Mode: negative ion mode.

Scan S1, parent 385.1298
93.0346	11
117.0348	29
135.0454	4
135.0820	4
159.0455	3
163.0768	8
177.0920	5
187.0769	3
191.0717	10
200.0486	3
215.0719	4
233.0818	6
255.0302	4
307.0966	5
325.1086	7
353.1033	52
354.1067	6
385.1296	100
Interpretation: Ion formula C21H21O7-; adduct and structure open. Energy setting: 27.5.
Assigned peaks: 93.0346: C6H5O-; 117.0348: C8H5O-; 135.0454: C8H7O2-; 135.0820: C9H11O-; 159.0455: C10H7O2-; 163.0768: C10H11O2-; 177.0920: C11H13O2-; 187.0769: C12H11O2-; 191.0717: C11H11O3-; 215.0719: C13H11O3-; 233.0818: C13H13O4-; 325.1086: C19H17O5- loss of C2H4O2; 353.1033: C20H17O6- loss of CH4O; 385.1296: C21H21O7- (precursor)

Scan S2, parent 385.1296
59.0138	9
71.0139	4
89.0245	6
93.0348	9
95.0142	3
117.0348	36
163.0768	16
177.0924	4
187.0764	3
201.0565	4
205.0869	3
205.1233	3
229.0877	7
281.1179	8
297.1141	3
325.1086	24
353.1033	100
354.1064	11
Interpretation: Ion formula C21H21O7-; adduct and structure open. Energy setting: 27.5.
Assigned peaks: 59.0138: C2H3O2-; 89.0245: C3H5O3-; 93.0348: C6H5O-; 117.0348: C8H5O-; 163.0768: C10H11O2-; 229.0877: C14H13O3-; 281.1179: C18H17O3-; 325.1086: C19H17O5- loss of C2H4O2; 353.1033: C20H17O6- loss of CH4O

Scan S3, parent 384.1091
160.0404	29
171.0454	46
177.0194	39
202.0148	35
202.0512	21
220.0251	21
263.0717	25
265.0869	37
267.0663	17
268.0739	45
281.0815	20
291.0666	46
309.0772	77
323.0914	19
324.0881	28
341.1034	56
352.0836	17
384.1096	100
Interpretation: Ion formula C20H18NO7-; adduct and structure open. Energy setting: 27.5.
Assigned peaks: 160.0404: C9H6NO2-; 171.0454: C11H7O2-; 177.0194: C9H5O4-; 202.0512: C11H8NO3-; 220.0251: C10H6NO5-; 263.0717: C17H11O3-; 265.0869: C17H13O3-; 267.0663: C16H11O4-; 268.0739: C16H12O4-•; 281.0815: C17H13O4-; 291.0666: C18H11O4- loss of C2H7NO3; 309.0772: C18H13O5- loss of C2H5NO2; 324.0881: C18H14NO5- loss of C2H4O2; 341.1034: C19H17O6- loss of HNCO; 352.0836: C19H14NO6- loss of CH4O; 384.1096: C20H18NO7- (precursor)

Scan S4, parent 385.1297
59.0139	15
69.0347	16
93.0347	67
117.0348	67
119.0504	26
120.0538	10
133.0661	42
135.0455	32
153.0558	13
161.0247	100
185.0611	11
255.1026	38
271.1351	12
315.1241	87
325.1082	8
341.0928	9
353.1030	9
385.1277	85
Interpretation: Likely formula C21H22O7 ([M-H]-, ion C21H21O7-). Energy setting: 27.5.
Assigned peaks: 59.0139: C2H3O2-; 69.0347: C4H5O-; 93.0347: C6H5O-; 117.0348: C8H5O-; 119.0504: C8H7O-; 133.0661: C9H9O-; 135.0455: C8H7O2-; 153.0558: C8H9O3-; 161.0247: C9H5O3-; 185.0611: C12H9O2-; 255.1026: C16H15O3-; 271.1351: C17H19O3-; 315.1241: C18H19O5- loss of C3H2O2; 325.1082: C19H17O5- loss of C2H4O2; 353.1030: C20H17O6- loss of CH4O; 385.1277: C21H21O7- (precursor)

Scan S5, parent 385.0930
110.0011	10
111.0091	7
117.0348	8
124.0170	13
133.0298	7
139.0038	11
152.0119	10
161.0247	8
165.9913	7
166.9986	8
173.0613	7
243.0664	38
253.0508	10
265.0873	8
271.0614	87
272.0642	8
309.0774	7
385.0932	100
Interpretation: Likely formula C20H18O8 ([M-H]-, ion C20H17O8-). Energy setting: 27.5.
Assigned peaks: 111.0091: C5H3O3-; 117.0348: C8H5O-; 124.0170: C6H4O3-•; 133.0298: C8H5O2-; 152.0119: C7H4O4-•; 161.0247: C9H5O3-; 173.0613: C11H9O2-; 243.0664: C14H11O4-; 253.0508: C15H9O4-; 265.0873: C17H13O3-; 271.0614: C15H11O5-; 309.0774: C18H13O5- loss of C2H4O3; 385.0932: C20H17O8- (precursor)

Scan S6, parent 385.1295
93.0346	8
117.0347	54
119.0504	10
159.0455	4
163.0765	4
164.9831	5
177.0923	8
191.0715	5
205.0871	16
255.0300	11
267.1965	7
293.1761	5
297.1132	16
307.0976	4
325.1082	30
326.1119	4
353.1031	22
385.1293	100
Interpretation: Ion formula C21H21O7-; adduct and structure open. Energy setting: 27.5.
Assigned peaks: 93.0346: C6H5O-; 117.0347: C8H5O-; 119.0504: C8H7O-; 159.0455: C10H7O2-; 163.0765: C10H11O2-; 177.0923: C11H13O2-; 191.0715: C11H11O3-; 205.0871: C12H13O3-; 297.1132: C18H17O4- loss of C3H4O3; 307.0976: C19H15O4- loss of C2H6O3; 325.1082: C19H17O5- loss of C2H4O2; 353.1031: C20H17O6- loss of CH4O; 385.1293: C21H21O7- (precursor)

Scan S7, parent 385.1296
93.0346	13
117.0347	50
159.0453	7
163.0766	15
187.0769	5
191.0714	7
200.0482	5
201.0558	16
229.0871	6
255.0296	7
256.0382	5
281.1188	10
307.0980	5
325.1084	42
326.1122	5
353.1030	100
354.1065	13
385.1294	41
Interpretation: Ion formula C21H21O7-; adduct and structure open. Energy setting: 27.5.
Assigned peaks: 93.0346: C6H5O-; 117.0347: C8H5O-; 159.0453: C10H7O2-; 163.0766: C10H11O2-; 187.0769: C12H11O2-; 191.0714: C11H11O3-; 201.0558: C12H9O3-; 229.0871: C14H13O3-; 281.1188: C18H17O3-; 307.0980: C19H15O4- loss of C2H6O3; 325.1084: C19H17O5- loss of C2H4O2; 353.1030: C20H17O6- loss of CH4O; 385.1294: C21H21O7- (precursor)

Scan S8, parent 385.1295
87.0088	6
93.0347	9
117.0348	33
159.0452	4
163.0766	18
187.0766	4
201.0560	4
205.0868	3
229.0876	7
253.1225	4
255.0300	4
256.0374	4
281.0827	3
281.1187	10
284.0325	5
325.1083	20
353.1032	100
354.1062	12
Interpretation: Ion formula C21H21O7-; adduct and structure open. Energy setting: 27.5.
Assigned peaks: 87.0088: C3H3O3-; 93.0347: C6H5O-; 117.0348: C8H5O-; 163.0766: C10H11O2-; 229.0876: C14H13O3-; 281.1187: C18H17O3-; 325.1083: C19H17O5- loss of C2H4O2; 353.1032: C20H17O6- loss of CH4O

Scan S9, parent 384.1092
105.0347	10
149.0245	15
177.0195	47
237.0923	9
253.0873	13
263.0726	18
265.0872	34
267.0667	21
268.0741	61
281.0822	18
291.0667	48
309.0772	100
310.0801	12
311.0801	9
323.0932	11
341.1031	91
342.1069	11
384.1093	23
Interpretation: Ion formula C20H18NO7-; adduct and structure open. Energy setting: 27.5.
Assigned peaks: 105.0347: C7H5O-; 149.0245: C8H5O3-; 177.0195: C9H5O4-; 237.0923: C16H13O2-; 253.0873: C16H13O3-; 263.0726: C17H11O3-; 265.0872: C17H13O3-; 267.0667: C16H11O4-; 268.0741: C16H12O4-•; 281.0822: C17H13O4-; 291.0667: C18H11O4- loss of C2H7NO3; 309.0772: C18H13O5- loss of C2H5NO2; 323.0932: C19H15O5- loss of CH3NO2; 341.1031: C19H17O6- loss of HNCO; 384.1093: C20H18NO7- (precursor)

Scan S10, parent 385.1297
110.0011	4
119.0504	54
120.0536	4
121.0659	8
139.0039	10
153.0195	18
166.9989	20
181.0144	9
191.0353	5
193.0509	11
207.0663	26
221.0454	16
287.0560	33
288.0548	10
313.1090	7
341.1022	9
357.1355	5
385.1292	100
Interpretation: Likely formula C21H22O7 ([M-H]-, ion C21H21O7-). Energy setting: 27.5.
Assigned peaks: 119.0504: C8H7O-; 121.0659: C8H9O-; 153.0195: C7H5O4-; 181.0144: C8H5O5-; 191.0353: C10H7O4-; 193.0509: C10H9O4-; 207.0663: C11H11O4-; 221.0454: C11H9O5-; 287.0560: C15H11O6- loss of C6H10O; 313.1090: C18H17O5- loss of C3H4O2; 357.1355: C20H21O6- loss of CO; 385.1292: C21H21O7- (precursor)

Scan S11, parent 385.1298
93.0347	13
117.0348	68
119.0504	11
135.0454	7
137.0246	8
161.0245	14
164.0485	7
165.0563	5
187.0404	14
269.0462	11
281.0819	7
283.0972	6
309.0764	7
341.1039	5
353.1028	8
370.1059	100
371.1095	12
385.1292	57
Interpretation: Likely formula C21H22O7 ([M-H]-, ion C21H21O7-). Energy setting: 27.5.
Assigned peaks: 93.0347: C6H5O-; 117.0348: C8H5O-; 119.0504: C8H7O-; 135.0454: C8H7O2-; 137.0246: C7H5O3-; 161.0245: C9H5O3-; 165.0563: C9H9O3-; 187.0404: C11H7O3-; 269.0462: C15H9O5-; 281.0819: C17H13O4-; 283.0972: C17H15O4-; 309.0764: C18H13O5- loss of C3H8O2; 341.1039: C19H17O6- loss of C2H4O; 353.1028: C20H17O6- loss of CH4O; 370.1059: C20H18O7-•; 385.1292: C21H21O7- (precursor)

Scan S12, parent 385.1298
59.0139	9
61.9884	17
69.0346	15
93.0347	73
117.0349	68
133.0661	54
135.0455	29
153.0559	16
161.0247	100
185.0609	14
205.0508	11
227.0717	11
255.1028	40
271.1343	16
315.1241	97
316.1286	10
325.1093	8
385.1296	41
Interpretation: Ion formula C21H21O7-; adduct and structure open. Energy setting: 27.5.
Assigned peaks: 59.0139: C2H3O2-; 69.0346: C4H5O-; 93.0347: C6H5O-; 117.0349: C8H5O-; 133.0661: C9H9O-; 135.0455: C8H7O2-; 153.0559: C8H9O3-; 161.0247: C9H5O3-; 185.0609: C12H9O2-; 205.0508: C11H9O4-; 227.0717: C14H11O3-; 255.1028: C16H15O3-; 271.1343: C17H19O3-; 315.1241: C18H19O5- loss of C3H2O2; 325.1093: C19H17O5- loss of C2H4O2; 385.1296: C21H21O7- (precursor)

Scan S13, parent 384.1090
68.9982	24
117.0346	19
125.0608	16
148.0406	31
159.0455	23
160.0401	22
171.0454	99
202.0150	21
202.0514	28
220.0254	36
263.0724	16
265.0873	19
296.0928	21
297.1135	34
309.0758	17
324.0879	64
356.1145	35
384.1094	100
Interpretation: Ion formula C20H18NO7-; adduct and structure open. Energy setting: 27.5.
Assigned peaks: 68.9982: C3HO2-; 117.0346: C8H5O-; 125.0608: C7H9O2-; 148.0406: C8H6NO2-; 159.0455: C10H7O2-; 160.0401: C9H6NO2-; 171.0454: C11H7O2-; 202.0514: C11H8NO3-; 220.0254: C10H6NO5-; 263.0724: C17H11O3-; 265.0873: C17H13O3-; 296.0928: C17H14NO4- loss of C3H4O3; 297.1135: C18H17O4- loss of C2HNO3; 324.0879: C18H14NO5- loss of C2H4O2; 356.1145: C19H18NO6- loss of CO; 384.1094: C20H18NO7- (precursor)

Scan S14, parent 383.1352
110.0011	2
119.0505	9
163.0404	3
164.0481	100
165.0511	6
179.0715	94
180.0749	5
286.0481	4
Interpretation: Likely formula C18H24O9 ([M-H]-, ion C18H23O9-). Energy setting: 27.5.
Assigned peaks: 119.0505: C8H7O-; 164.0481: C9H8O3-•; 179.0715: C10H11O3-

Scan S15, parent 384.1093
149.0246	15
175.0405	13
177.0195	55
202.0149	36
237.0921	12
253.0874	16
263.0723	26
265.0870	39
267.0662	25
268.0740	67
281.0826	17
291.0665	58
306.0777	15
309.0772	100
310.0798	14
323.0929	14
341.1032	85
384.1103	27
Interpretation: Ion formula C20H18NO7-; adduct and structure open. Energy setting: 27.5.
Assigned peaks: 149.0246: C8H5O3-; 175.0405: C10H7O3-; 177.0195: C9H5O4-; 237.0921: C16H13O2-; 253.0874: C16H13O3-; 263.0723: C17H11O3-; 265.0870: C17H13O3-; 267.0662: C16H11O4-; 268.0740: C16H12O4-•; 281.0826: C17H13O4-; 291.0665: C18H11O4- loss of C2H7NO3; 306.0777: C18H12NO4- loss of C2H6O3; 309.0772: C18H13O5- loss of C2H5NO2; 323.0929: C19H15O5- loss of CH3NO2; 341.1032: C19H17O6- loss of HNCO; 384.1103: C20H18NO7- (precursor)

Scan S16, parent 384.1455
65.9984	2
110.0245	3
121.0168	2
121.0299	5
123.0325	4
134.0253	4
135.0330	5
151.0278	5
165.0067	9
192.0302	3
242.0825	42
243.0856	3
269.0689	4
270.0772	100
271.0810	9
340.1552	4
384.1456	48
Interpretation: Best ion formula, uncertain: C21H22NO6-. Energy setting: 27.5.
Assigned peaks: 121.0299: C7H5O2-; 242.0825: C14H12NO3-; 270.0772: C15H12NO4-; 384.1456: C21H22NO6- (precursor)

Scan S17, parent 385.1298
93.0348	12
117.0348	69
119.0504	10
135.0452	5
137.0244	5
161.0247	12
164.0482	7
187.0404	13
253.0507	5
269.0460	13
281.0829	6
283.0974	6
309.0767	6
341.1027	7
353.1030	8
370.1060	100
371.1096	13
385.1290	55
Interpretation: Likely formula C21H22O7 ([M-H]-, ion C21H21O7-). Energy setting: 27.5.
Assigned peaks: 93.0348: C6H5O-; 117.0348: C8H5O-; 119.0504: C8H7O-; 135.0452: C8H7O2-; 137.0244: C7H5O3-; 161.0247: C9H5O3-; 187.0404: C11H7O3-; 253.0507: C15H9O4-; 269.0460: C15H9O5-; 281.0829: C17H13O4-; 283.0974: C17H15O4-; 309.0767: C18H13O5- loss of C3H8O2; 341.1027: C19H17O6- loss of C2H4O; 353.1030: C20H17O6- loss of CH4O; 370.1060: C20H18O7-•; 385.1290: C21H21O7- (precursor)

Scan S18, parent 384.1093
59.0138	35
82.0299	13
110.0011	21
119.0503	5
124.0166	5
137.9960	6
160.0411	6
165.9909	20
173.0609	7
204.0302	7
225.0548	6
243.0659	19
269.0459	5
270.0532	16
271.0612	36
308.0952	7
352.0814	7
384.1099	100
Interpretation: Best ion formula, uncertain: C20H18NO7-. Energy setting: 27.5.
Assigned peaks: 59.0138: C2H3O2-; 82.0299: C4H4NO-; 119.0503: C8H7O-; 124.0166: C6H4O3-•; 160.0411: C9H6NO2-; 173.0609: C11H9O2-; 204.0302: C10H6NO4-; 243.0659: C14H11O4-; 269.0459: C15H9O5-; 270.0532: C15H10O5-•; 271.0612: C15H11O5-; 384.1099: C20H18NO7- (precursor)

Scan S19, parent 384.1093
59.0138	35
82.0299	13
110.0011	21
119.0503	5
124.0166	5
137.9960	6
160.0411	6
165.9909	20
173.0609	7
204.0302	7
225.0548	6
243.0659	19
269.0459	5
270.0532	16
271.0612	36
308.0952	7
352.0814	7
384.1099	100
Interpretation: Best ion formula, uncertain: C20H18NO7-. Energy setting: 27.5.
Assigned peaks: 59.0138: C2H3O2-; 82.0299: C4H4NO-; 119.0503: C8H7O-; 124.0166: C6H4O3-•; 160.0411: C9H6NO2-; 173.0609: C11H9O2-; 204.0302: C10H6NO4-; 243.0659: C14H11O4-; 269.0459: C15H9O5-; 270.0532: C15H10O5-•; 271.0612: C15H11O5-; 384.1099: C20H18NO7- (precursor)

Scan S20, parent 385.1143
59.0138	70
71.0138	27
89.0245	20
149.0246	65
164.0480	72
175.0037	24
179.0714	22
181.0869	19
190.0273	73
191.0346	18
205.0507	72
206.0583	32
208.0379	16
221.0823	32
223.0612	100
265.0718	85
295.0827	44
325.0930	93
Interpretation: Ion formula C17H21O10-; adduct and structure open. Class: Cinnamic acids and derivatives. Energy setting: 27.5.
Assigned peaks: 59.0138: C2H3O2-; 71.0138: C3H3O2-; 89.0245: C3H5O3-; 149.0246: C8H5O3-; 164.0480: C9H8O3-•; 179.0714: C10H11O3-; 181.0869: C10H13O3-; 190.0273: C10H6O4-•; 191.0346: C10H7O4-; 205.0507: C11H9O4-; 206.0583: C11H10O4-•; 208.0379: C10H8O5-•; 221.0823: C12H13O4-; 223.0612: C11H11O5-; 265.0718: C13H13O6-; 295.0827: C14H15O7- loss of C3H6O3; 325.0930: C15H17O8- loss of C2H4O2

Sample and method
Organism listed for the study: Scutellaria barbata
Mass spectrometer: Q Exactive
Dataset: Reference metabolome of Scutellaria barbata, several tissues, redundant spectra removed
